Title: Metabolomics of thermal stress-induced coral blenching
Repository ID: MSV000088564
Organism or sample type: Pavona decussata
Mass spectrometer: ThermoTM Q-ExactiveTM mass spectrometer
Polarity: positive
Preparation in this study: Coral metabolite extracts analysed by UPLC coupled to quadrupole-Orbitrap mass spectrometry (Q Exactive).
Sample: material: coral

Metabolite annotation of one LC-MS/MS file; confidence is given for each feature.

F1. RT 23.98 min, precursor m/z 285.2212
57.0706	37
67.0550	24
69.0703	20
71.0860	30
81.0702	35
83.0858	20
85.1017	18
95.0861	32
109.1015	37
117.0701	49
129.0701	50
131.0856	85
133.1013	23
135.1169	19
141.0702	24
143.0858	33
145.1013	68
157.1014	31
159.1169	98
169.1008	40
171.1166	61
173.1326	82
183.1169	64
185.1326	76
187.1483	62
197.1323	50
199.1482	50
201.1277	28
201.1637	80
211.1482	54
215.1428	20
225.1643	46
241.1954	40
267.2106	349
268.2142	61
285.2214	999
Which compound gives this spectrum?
The ion is C20H29O+. Estimated probability 1.00.

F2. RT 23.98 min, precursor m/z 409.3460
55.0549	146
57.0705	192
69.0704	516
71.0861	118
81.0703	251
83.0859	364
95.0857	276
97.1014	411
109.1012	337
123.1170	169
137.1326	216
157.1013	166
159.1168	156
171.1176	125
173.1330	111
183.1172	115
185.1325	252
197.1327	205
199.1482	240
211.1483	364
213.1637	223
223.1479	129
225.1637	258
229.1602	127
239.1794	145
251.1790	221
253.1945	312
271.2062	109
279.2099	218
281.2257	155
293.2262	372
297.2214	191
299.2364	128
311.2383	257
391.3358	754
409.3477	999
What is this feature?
Fragment formulas: 391.3358 C29H43+, 293.2262 C22H29+, 97.1014 C7H13+, 69.0704 C5H9+. The ion is C29H45O+. Estimated probability 0.96.

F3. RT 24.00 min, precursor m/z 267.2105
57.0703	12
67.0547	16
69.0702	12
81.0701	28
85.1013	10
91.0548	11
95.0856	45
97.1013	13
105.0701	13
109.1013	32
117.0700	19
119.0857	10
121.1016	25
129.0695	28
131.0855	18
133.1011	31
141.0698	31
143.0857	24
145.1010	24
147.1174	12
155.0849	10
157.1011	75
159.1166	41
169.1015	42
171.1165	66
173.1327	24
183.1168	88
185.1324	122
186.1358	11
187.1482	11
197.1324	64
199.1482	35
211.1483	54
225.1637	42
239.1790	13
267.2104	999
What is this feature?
The ion is C20H27+. Estimated probability 1.00.

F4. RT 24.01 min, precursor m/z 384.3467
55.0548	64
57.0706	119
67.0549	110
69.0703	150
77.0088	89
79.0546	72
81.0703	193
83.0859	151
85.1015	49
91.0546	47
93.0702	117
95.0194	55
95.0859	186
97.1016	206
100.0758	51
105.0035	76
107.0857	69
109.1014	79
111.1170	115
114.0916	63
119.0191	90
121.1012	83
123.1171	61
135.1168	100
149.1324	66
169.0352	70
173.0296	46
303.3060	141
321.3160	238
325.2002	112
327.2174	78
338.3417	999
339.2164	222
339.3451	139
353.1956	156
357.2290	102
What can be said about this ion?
The ion is C23H46NO3+. Estimated probability 0.99.

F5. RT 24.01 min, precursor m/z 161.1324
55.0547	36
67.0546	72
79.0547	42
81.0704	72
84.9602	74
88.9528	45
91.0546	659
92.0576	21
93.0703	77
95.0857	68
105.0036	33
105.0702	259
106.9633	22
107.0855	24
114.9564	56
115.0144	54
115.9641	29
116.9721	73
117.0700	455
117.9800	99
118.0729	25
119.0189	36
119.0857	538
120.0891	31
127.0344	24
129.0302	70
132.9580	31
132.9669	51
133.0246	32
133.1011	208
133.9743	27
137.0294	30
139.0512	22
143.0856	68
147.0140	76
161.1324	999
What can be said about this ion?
The ion is C12H17+. Estimated probability 1.00.

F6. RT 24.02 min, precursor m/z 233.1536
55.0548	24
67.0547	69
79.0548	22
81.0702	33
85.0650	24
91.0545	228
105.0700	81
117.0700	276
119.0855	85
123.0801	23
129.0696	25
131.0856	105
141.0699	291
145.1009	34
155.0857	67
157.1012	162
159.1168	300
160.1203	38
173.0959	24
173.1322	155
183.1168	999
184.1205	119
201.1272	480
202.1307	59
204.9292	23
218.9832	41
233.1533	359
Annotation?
Main product ions: 201.1272 C14H17O+, 183.1168 C14H15+, 159.1168 C12H15+, 157.1012 C12H13+, 117.0700 C9H9+, 91.0545 C7H7+. The ion is C15H21O2+. Estimated probability 1.00.

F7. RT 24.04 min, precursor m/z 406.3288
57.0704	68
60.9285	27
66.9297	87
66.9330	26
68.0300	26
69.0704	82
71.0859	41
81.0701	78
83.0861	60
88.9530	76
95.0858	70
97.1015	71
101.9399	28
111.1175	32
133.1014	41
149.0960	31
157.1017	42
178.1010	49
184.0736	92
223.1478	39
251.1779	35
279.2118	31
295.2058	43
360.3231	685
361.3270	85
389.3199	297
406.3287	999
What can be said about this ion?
The ion is C23H45NNaO3+. Another ion of the same compound would help confirm this. Estimated probability 0.97.

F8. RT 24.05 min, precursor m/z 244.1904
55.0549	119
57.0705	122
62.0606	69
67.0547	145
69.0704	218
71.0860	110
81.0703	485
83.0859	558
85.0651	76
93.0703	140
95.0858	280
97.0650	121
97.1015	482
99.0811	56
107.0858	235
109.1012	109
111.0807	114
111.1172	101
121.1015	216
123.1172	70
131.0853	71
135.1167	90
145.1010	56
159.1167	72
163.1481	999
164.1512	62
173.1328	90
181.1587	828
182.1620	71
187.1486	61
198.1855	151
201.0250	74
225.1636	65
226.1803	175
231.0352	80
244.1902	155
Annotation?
Fragment formulas: 181.1587 C12H21O+, 163.1481 C12H19+. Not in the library, but it fragments like Brassylic acid (O=C(O)CCCCCCCCCCCC(=O)O) offset by -0.9840 = +HN -O. So [M+H]+ of C13H25NO3. Suggests O replaced by NH (such as acid to amide). The scaffold is a hypothesis.

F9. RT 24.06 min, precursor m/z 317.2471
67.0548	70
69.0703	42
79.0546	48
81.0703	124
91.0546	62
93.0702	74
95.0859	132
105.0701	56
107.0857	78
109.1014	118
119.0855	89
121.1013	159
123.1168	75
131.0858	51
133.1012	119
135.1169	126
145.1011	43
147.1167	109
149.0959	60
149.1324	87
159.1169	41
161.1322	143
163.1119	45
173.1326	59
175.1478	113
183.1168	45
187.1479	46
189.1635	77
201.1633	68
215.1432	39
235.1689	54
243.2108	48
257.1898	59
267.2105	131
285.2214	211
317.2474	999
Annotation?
Main product ions: 285.2214 C20H29O+, 161.1322 C12H17+, 121.1013 C9H13+, 95.0859 C7H11+. The ion is C21H33O2+. Estimated probability 1.00.

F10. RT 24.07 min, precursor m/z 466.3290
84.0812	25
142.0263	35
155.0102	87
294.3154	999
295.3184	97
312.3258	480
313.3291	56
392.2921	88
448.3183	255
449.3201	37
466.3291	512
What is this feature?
Likely formula C23H48NO6P ([M+H]+, ion C23H49NO6P+). Estimated probability 0.96.

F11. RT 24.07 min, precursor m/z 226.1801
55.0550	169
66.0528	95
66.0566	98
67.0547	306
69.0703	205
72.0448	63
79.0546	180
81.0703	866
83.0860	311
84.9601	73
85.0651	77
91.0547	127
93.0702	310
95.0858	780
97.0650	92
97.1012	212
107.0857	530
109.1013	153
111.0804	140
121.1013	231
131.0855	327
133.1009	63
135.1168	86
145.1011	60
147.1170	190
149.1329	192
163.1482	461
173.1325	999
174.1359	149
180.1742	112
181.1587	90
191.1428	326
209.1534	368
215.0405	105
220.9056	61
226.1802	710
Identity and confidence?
The ion is C13H24NO2+. Estimated probability 1.00.

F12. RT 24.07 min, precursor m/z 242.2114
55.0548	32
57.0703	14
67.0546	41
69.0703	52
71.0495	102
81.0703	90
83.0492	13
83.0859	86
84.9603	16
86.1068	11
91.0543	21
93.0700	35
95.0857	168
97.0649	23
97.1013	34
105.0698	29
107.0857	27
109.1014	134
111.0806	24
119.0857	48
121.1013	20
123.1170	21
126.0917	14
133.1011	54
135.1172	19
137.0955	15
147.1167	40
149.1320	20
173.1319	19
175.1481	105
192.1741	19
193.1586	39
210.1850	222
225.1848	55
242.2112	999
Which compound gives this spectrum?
The ion is C14H28NO2+. Estimated probability 1.00.

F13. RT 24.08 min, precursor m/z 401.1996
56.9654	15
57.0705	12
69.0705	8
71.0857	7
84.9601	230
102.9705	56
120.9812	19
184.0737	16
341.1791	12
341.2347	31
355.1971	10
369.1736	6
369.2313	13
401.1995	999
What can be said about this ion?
Unassigned.

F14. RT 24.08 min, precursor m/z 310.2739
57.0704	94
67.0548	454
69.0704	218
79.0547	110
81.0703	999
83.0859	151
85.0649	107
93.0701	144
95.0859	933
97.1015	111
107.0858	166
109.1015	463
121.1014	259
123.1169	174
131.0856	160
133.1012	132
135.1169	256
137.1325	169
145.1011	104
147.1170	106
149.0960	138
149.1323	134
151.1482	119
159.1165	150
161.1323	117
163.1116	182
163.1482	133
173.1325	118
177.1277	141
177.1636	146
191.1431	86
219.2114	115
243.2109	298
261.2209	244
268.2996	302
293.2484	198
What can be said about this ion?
Fragment formulas: 109.1015 C8H13+, 95.0859 C7H11+, 81.0703 C6H9+, 67.0548 C5H7+. The ion is C19H36NO2+. Estimated probability 1.00.

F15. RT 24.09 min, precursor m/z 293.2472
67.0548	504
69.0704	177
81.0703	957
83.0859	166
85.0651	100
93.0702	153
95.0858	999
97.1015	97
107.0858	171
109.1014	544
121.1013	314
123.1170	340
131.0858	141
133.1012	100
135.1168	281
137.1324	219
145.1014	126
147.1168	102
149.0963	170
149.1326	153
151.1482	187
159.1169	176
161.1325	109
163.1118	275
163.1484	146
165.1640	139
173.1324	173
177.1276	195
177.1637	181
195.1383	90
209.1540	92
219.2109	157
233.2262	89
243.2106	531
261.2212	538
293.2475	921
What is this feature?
The ion is C19H33O2+. Estimated probability 1.00.

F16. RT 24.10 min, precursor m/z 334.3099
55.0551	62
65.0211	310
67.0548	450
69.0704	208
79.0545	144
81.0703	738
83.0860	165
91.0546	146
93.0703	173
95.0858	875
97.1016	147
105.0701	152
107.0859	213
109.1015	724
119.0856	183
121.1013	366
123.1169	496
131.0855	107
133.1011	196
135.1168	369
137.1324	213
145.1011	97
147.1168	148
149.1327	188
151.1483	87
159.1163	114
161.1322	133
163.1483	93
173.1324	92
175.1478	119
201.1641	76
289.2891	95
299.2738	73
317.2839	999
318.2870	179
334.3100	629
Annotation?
The ion is C22H40NO+. Estimated probability 1.00.

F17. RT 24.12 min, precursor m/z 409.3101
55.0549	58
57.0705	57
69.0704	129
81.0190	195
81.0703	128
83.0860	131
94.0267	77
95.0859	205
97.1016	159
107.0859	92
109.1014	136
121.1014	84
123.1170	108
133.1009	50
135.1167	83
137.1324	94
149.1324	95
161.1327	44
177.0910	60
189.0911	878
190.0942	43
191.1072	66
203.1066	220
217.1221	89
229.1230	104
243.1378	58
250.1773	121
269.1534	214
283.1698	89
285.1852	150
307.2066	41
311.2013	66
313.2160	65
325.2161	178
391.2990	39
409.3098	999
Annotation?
The ion is C28H41O2+. Estimated probability 0.98.

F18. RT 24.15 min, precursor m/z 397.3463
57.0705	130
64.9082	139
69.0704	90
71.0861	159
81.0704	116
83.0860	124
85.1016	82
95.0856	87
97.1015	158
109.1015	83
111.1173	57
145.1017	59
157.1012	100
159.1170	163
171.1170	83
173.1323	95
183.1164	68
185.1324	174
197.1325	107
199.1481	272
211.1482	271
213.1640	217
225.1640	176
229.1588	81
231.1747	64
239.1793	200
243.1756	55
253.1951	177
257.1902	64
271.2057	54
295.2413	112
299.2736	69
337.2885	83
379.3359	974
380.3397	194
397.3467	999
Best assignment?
The ion is C28H45O+. Estimated probability 1.00.
